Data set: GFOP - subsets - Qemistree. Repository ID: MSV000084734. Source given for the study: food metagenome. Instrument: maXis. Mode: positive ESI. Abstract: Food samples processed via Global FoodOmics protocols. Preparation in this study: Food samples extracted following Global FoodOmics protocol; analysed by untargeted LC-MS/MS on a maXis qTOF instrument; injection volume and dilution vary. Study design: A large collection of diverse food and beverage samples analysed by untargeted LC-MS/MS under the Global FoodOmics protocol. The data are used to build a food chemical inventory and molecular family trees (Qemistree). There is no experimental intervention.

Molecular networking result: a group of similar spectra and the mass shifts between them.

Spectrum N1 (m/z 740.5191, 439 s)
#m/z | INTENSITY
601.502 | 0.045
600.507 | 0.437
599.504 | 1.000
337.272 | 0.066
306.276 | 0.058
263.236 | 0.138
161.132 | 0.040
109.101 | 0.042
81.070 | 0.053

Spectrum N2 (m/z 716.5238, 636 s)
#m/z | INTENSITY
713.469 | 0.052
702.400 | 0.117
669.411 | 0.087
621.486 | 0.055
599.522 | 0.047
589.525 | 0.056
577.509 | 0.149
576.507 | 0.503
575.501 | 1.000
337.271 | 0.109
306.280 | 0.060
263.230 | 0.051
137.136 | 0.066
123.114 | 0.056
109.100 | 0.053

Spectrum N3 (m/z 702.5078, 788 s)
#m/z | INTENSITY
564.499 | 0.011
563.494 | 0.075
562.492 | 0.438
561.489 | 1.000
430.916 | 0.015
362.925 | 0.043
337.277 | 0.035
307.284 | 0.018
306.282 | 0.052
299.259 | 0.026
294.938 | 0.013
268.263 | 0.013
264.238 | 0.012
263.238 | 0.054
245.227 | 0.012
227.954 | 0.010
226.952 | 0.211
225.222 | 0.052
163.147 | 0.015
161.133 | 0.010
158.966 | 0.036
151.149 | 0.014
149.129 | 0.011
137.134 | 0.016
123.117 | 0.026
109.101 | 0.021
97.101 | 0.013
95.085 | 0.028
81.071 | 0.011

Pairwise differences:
N3 to N1: +38.011, +C3H2
N2 to N1: +23.995, +C2

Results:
N3: Level 3: PE 33:2 | C38H72NO8P | [M+H]+.
N1: [M+H]+ of PE 36:4, C41H74NO8P (rule-based lipid annotation).
N2: [M+H]+ of PE 34:2, C39H74NO8P (rule-based lipid annotation).
